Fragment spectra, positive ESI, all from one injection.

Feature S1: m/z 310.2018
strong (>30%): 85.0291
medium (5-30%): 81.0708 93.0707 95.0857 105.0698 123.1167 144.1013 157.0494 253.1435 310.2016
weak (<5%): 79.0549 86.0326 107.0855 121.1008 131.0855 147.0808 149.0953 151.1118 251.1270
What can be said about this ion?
Level 3: CAR 10:3 | C17H27NO4 | [M+H]+. Elutes at 4.0 min.
Peak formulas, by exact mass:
  m/z 310.2016 C17H28NO4+ precursor
  m/z 253.1435 C14H21O4+
  m/z 251.1270 C14H19O4+
  m/z 157.0494 C7H9O4+
  m/z 151.1118 C10H15O+
  m/z 149.0953 C10H13O+
  m/z 144.1013 C7H14NO2+
  m/z 123.1167 C9H15+
  m/z 121.1008 C9H13+
  m/z 105.0698 C8H9+
  m/z 95.0857 C7H11+
  m/z 93.0707 C7H9+
  m/z 85.0291 C4H5O2+
  m/z 81.0708 C6H9+
  m/z 79.0549 C6H7+

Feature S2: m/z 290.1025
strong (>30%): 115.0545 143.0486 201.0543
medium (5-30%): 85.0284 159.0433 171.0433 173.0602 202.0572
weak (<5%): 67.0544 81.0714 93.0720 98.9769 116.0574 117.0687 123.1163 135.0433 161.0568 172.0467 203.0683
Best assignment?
Ion formula C15H16NO5+; adduct and structure open. Elutes at 4.1 min.
Peak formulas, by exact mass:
  m/z 201.0543 C12H9O3+
  m/z 173.0602 C11H9O2+
  m/z 171.0433 C11H7O2+
  m/z 159.0433 C10H7O2+
  m/z 143.0486 C10H7O+
  m/z 135.0433 C8H7O2+
  m/z 115.0545 C9H7+
  m/z 85.0284 C4H5O2+

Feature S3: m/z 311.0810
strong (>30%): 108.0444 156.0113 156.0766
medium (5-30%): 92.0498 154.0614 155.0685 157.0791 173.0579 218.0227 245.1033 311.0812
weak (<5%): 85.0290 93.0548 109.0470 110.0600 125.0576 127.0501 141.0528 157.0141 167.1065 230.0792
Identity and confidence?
[M+H]+, C12H14N4O4S, COc1cc(NS(=O)(=O)c2ccc(N)cc2)nc(OC)n1, Sulfadimethoxine [level 2] The isomer Sulfadoxine (COc1ncnc(NS(=O)(=O)c2ccc(N)cc2)c1OC) fits about as well. Elutes at 3.8 min.
Peak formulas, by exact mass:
  m/z 311.0812 C12H15N4O4S+ precursor
  m/z 245.1033 C12H13N4O2+
  m/z 218.0227 C6H8N3O4S+
  m/z 156.0766 C6H10N3O2+
  m/z 156.0113 C6H6NO2S+
  m/z 154.0614 C6H8N3O2+
  m/z 127.0501 C5H7N2O2+
  m/z 110.0600 C6H8NO+
  m/z 108.0444 C6H6NO+
  m/z 92.0498 C6H6N+

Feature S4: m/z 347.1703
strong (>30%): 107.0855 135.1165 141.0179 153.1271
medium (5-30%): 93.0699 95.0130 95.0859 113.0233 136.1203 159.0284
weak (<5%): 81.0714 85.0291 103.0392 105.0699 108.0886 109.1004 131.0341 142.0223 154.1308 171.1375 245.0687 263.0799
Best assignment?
Ion C16H27O8+, likely [M+H]+ of C16H26O8; structure open. Elutes at 3.5 min.
Peak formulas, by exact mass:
  m/z 159.0284 C6H7O5+
  m/z 153.1271 C10H17O+
  m/z 141.0179 C6H5O4+
  m/z 135.1165 C10H15+
  m/z 131.0341 C5H7O4+
  m/z 113.0233 C5H5O3+
  m/z 107.0855 C8H11+
  m/z 95.0859 C7H11+
  m/z 95.0130 C5H3O2+
  m/z 93.0699 C7H9+
  m/z 85.0291 C4H5O2+

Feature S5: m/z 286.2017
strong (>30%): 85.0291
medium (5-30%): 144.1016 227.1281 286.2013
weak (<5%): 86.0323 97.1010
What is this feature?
Ion formula C15H28NO4+; adduct and structure open. Elutes at 3.6 min.
Peak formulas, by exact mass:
  m/z 286.2013 C15H28NO4+ precursor
  m/z 227.1281 C12H19O4+
  m/z 144.1016 C7H14NO2+
  m/z 85.0291 C4H5O2+

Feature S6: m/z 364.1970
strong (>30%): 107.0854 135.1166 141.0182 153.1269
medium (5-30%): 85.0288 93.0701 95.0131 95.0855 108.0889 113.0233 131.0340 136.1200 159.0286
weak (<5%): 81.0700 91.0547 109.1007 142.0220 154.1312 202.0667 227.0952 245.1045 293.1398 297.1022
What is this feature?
Ion C16H30NO8+, likely [M+NH4]+ of C16H26O8; structure open. Likely class: Organooxygen compounds. Elutes at 3.5 min.
Peak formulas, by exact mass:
  m/z 159.0286 C6H7O5+
  m/z 153.1269 C10H17O+
  m/z 141.0182 C6H5O4+
  m/z 135.1166 C10H15+
  m/z 131.0340 C5H7O4+
  m/z 113.0233 C5H5O3+
  m/z 107.0854 C8H11+
  m/z 95.0855 C7H11+
  m/z 95.0131 C5H3O2+
  m/z 93.0701 C7H9+
  m/z 85.0288 C4H5O2+

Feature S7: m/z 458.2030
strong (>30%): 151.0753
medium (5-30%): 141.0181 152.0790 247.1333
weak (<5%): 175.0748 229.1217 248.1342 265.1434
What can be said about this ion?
Ion C21H32NO10+, likely [M+NH4]+ of C21H28O10; structure open. Elutes at 3.7 min.
Peak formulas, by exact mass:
  m/z 265.1434 C15H21O4+
  m/z 247.1333 C15H19O3+
  m/z 151.0753 C9H11O2+
  m/z 141.0181 C6H5O4+
Candidates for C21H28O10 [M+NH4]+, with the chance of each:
  gamma-CEHC glucuronide, Cc1c(OC2OC(C(=O)O)C(O)C(O)C2O)cc2c(c1C)OC(C)(CCC(=O)O)CC2 0.45
  other 0.55

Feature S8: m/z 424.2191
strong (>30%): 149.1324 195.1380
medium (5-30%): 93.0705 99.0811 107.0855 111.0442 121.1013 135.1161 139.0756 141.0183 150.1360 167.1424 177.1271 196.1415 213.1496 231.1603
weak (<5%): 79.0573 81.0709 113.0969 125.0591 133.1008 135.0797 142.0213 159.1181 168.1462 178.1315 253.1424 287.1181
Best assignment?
Ion C18H34NO10+, likely [M+NH4]+ of C18H30O10; structure open. Elutes at 3.6 min.
Peak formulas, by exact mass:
  m/z 231.1603 C12H23O4+
  m/z 213.1496 C12H21O3+
  m/z 195.1380 C12H19O2+
  m/z 177.1271 C12H17O+
  m/z 167.1424 C11H19O+
  m/z 149.1324 C11H17+
  m/z 141.0183 C6H5O4+
  m/z 139.0756 C8H11O2+
  m/z 135.1161 C10H15+
  m/z 121.1013 C9H13+
  m/z 113.0969 C7H13O+
  m/z 111.0442 C6H7O2+
  m/z 107.0855 C8H11+
  m/z 99.0811 C6H11O+
  m/z 93.0705 C7H9+

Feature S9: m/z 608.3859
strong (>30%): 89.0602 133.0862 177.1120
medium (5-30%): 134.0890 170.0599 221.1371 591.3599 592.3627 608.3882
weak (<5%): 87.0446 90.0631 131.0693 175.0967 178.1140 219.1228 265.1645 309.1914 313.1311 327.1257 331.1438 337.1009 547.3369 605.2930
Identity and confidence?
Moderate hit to HO-PEG13-OH, OCCOCCOCCOCCOCCOCCOCCOCCOCCOCCOCCOCCOCCO; C26H54O14 as [M+NH4]+. The formula is firmer than the structure. Elutes at 3.4 min.
Peak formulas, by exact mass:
  m/z 608.3882 C26H58NO14+ precursor
  m/z 309.1914 C14H29O7+
  m/z 265.1645 C12H25O6+
  m/z 221.1371 C10H21O5+
  m/z 219.1228 C10H19O5+
  m/z 177.1120 C8H17O4+
  m/z 133.0862 C6H13O3+
  m/z 89.0602 C4H9O2+
  m/z 87.0446 C4H7O2+

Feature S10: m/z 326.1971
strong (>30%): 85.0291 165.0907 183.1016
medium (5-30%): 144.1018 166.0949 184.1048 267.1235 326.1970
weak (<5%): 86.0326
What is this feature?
acylcarnitine; CAR 10:3;O; C17H27NO5; [M+H]+. Elutes at 4.2 min.
Peak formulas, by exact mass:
  m/z 326.1970 C17H28NO5+ precursor
  m/z 267.1235 C14H19O5+
  m/z 183.1016 C10H15O3+
  m/z 165.0907 C10H13O2+
  m/z 144.1018 C7H14NO2+
  m/z 85.0291 C4H5O2+

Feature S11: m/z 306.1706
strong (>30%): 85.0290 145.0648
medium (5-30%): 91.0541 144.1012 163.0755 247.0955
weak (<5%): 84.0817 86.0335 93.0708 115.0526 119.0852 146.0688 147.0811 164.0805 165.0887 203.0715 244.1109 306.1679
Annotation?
Ion formula C17H24NO4+; adduct and structure open. Elutes at 3.8 min.
Peak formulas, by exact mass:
  m/z 306.1679 C17H24NO4+ precursor
  m/z 247.0955 C14H15O4+
  m/z 163.0755 C10H11O2+
  m/z 147.0811 C10H11O+
  m/z 145.0648 C10H9O+
  m/z 144.1012 C7H14NO2+
  m/z 119.0852 C9H11+
  m/z 91.0541 C7H7+
  m/z 85.0290 C4H5O2+

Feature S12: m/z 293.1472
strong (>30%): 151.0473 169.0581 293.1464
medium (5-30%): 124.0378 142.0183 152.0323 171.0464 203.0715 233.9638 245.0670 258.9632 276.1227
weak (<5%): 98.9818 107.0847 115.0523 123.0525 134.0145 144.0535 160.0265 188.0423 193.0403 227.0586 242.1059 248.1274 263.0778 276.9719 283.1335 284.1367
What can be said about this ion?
Ion C13H22N2NaO4+, likely [M+Na]+ of C13H22N2O4; structure open. Elutes at 3.5 min.
Peak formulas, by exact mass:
  m/z 293.1464 C13H22N2NaO4+ precursor
  m/z 169.0581 C5H10N2NaO3+
  m/z 152.0323 C5H7NNaO3+
  m/z 151.0473 C5H8N2NaO2+
  m/z 124.0378 C4H7NNaO2+
  m/z 123.0525 C4H8N2NaO+
  m/z 107.0847 C8H11+

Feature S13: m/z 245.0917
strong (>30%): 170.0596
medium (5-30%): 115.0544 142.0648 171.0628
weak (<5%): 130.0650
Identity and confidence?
Ion C13H13N2O3+, likely [M+H]+ of C13H12N2O3; structure open. Elutes at 3.3 min.
Peak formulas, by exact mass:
  m/z 170.0596 C11H8NO+
  m/z 142.0648 C10H8N+
  m/z 115.0544 C9H7+
Candidates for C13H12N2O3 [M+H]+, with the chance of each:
  Indolyl-3-acryloylglycine, O=C(O)CNC(=O)C=Cc1c[nH]c2ccccc12 0.30
  2-[3-(1H-indol-2-yl)prop-2-enoylamino]acetic acid, O=C(O)CNC(=O)C=Cc1cc2ccccc2[nH]1 0.18
  other 0.52

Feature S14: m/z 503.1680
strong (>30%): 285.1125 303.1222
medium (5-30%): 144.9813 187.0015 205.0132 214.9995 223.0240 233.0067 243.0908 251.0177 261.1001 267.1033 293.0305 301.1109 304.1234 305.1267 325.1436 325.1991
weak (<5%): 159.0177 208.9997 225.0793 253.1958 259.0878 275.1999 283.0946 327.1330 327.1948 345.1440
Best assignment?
Not annotated. Elutes at 4.2 min.

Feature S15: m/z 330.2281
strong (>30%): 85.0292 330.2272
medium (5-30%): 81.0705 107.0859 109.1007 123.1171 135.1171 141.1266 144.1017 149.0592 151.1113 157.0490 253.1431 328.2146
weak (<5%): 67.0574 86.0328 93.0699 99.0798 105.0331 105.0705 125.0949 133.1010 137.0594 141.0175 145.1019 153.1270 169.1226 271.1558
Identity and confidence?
acylcarnitine; CAR 10:1;O; C17H31NO5; [M+H]+. Elutes at 3.6 min.
Peak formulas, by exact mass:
  m/z 330.2272 C17H32NO5+ precursor
  m/z 253.1431 C14H21O4+
  m/z 157.0490 C7H9O4+
  m/z 151.1113 C10H15O+
  m/z 149.0592 C9H9O2+
  m/z 144.1017 C7H14NO2+
  m/z 141.1266 C9H17O+
  m/z 135.1171 C10H15+
  m/z 123.1171 C9H15+
  m/z 109.1007 C8H13+
  m/z 107.0859 C8H11+
  m/z 105.0331 C7H5O+
  m/z 93.0699 C7H9+
  m/z 85.0292 C4H5O2+
  m/z 81.0705 C6H9+

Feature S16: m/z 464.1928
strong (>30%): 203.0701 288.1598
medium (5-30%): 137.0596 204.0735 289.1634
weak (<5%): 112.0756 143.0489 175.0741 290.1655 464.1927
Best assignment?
Ion C23H30NO9+, likely [M+H]+ of C23H29NO9; structure open. Elutes at 4.0 min.
Peak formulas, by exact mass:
  m/z 464.1927 C23H30NO9+ precursor
  m/z 288.1598 C17H22NO3+
  m/z 203.0701 C12H11O3+
  m/z 137.0596 C8H9O2+
Candidates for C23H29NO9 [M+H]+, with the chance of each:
  COc1cc(C=CC=CC(=O)N2CCCCC2)ccc1OC1OC(C(=O)O)C(O)C(O)C1O (in silico) 0.21
  COc1ccc(C=CC=CC(=O)N2CCCCC2)cc1OC1OC(C(=O)O)C(O)C(O)C1O (in silico) 0.03
  other 0.76

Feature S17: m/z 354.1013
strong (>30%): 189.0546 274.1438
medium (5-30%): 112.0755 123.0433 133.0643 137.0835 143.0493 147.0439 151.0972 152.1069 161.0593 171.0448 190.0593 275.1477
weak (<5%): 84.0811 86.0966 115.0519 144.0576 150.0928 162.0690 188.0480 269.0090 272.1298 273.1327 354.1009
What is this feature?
Ion C16H20NO6S+, likely [M+H]+ of C16H19NO6S; structure open. Elutes at 4.0 min.
Peak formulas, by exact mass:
  m/z 354.1009 C16H20NO6S+ precursor
  m/z 274.1438 C16H20NO3+
  m/z 189.0546 C11H9O3+
  m/z 171.0448 C11H7O2+
  m/z 161.0593 C10H9O2+
  m/z 152.1069 C9H14NO+
  m/z 151.0972 C6H15O4+
  m/z 147.0439 C9H7O2+
  m/z 143.0493 C10H7O+
  m/z 133.0643 C9H9O+
  m/z 123.0433 C7H7O2+
  m/z 112.0755 C6H10NO+
Candidates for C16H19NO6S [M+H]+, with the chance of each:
  O=C(C=CC=Cc1ccc(O)c(OS(=O)(=O)O)c1)N1CCCCC1 (in silico) 0.08
  O=C(C=CC=Cc1ccc(OS(=O)(=O)O)c(O)c1)N1CCCCC1 (in silico) 0.07
  other 0.85

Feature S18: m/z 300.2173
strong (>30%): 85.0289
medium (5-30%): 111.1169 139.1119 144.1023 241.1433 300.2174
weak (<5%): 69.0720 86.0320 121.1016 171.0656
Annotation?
Lipid: CAR 9:1 (C16H29NO4, [M+H]+). Elutes at 4.0 min.
Peak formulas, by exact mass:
  m/z 300.2174 C16H30NO4+ precursor
  m/z 241.1433 C13H21O4+
  m/z 171.0656 C8H11O4+
  m/z 144.1023 C7H14NO2+
  m/z 139.1119 C9H15O+
  m/z 111.1169 C8H15+
  m/z 85.0289 C4H5O2+

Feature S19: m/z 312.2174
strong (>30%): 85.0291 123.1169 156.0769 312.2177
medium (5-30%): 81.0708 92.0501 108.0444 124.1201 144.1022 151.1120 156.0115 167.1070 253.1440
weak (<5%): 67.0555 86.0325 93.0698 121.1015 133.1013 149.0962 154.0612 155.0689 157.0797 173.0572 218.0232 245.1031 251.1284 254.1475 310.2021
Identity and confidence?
[M+H]+ of CAR 10:2, C17H29NO4 (rule-based lipid annotation). The chain is known only by its carbons and double bonds. Elutes at 3.9 min.
Peak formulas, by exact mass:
  m/z 312.2177 C17H30NO4+ precursor
  m/z 253.1440 C14H21O4+
  m/z 167.1070 C10H15O2+
  m/z 151.1120 C10H15O+
  m/z 144.1022 C7H14NO2+
  m/z 123.1169 C9H15+
  m/z 108.0444 C6H6NO+
  m/z 92.0501 C6H6N+
  m/z 85.0291 C4H5O2+
  m/z 81.0708 C6H9+

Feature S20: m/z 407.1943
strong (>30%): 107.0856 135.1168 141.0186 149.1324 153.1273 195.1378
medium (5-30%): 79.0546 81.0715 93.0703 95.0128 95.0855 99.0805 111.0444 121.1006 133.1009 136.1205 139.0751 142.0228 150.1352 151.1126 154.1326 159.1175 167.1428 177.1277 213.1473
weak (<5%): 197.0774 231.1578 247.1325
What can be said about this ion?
Ion C18H31O10+, likely [M+H]+ of C18H30O10; structure open. Elutes at 3.6 min.
Peak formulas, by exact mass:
  m/z 247.1325 C15H19O3+
  m/z 231.1578 C12H23O4+
  m/z 213.1473 C12H21O3+
  m/z 195.1378 C12H19O2+
  m/z 177.1277 C12H17O+
  m/z 167.1428 C11H19O+
  m/z 159.1175 C12H15+
  m/z 153.1273 C10H17O+
  m/z 151.1126 C10H15O+
  m/z 149.1324 C11H17+
  m/z 141.0186 C6H5O4+
  m/z 139.0751 C8H11O2+
  m/z 135.1168 C10H15+
  m/z 133.1009 C10H13+
  m/z 121.1006 C9H13+
  m/z 111.0444 C6H7O2+
  m/z 107.0856 C8H11+
  m/z 99.0805 C6H11O+
  m/z 95.0855 C7H11+
  m/z 95.0128 C5H3O2+
  m/z 93.0703 C7H9+
  m/z 79.0546 C6H7+

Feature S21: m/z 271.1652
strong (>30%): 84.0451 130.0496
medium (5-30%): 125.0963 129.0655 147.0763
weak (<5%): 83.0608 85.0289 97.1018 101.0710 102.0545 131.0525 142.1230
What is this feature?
Ion C13H23N2O4+, likely [M+H]+ of C13H22N2O4; structure open. Likely class: Carboxylic acids and derivatives. Elutes at 3.5 min.
Peak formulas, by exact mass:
  m/z 147.0763 C5H11N2O3+
  m/z 130.0496 C5H8NO3+
  m/z 129.0655 C5H9N2O2+
  m/z 125.0963 C8H13O+
  m/z 101.0710 C4H9N2O+
  m/z 97.1018 C7H13+
  m/z 84.0451 C4H6NO+
  m/z 83.0608 C4H7N2+

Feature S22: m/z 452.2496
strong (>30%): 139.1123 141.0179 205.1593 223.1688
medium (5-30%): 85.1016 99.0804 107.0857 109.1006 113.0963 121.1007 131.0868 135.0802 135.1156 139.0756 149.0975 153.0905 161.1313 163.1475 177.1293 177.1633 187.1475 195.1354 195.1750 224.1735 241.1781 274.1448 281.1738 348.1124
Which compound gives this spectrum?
Ion C20H38NO10+, likely [M+NH4]+ of C20H34O10; structure open. Elutes at 4.1 min.
Peak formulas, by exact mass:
  m/z 223.1688 C14H23O2+
  m/z 205.1593 C14H21O+
  m/z 195.1750 C13H23O+
  m/z 187.1475 C14H19+
  m/z 177.1633 C13H21+
  m/z 163.1475 C12H19+
  m/z 153.0905 C9H13O2+
  m/z 141.0179 C6H5O4+
  m/z 139.1123 C9H15O+
  m/z 139.0756 C8H11O2+
  m/z 135.0802 C9H11O+
  m/z 121.1007 C9H13+
  m/z 113.0963 C7H13O+
  m/z 109.1006 C8H13+
  m/z 107.0857 C8H11+
  m/z 99.0804 C6H11O+
  m/z 85.1016 C6H13+

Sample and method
Source: Homo sapiens
Instrument: impact
Preparation in this study: C18 reversed-phase UHPLC on a Bruker Maxis Impact, positive polarity LC-MS/MS. Solvent blanks, standard mixes and swab blanks run alongside samples.
Method: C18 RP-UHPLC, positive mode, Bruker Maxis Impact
Material: Urine
Clinical group: non-type 1 diabetes
Project: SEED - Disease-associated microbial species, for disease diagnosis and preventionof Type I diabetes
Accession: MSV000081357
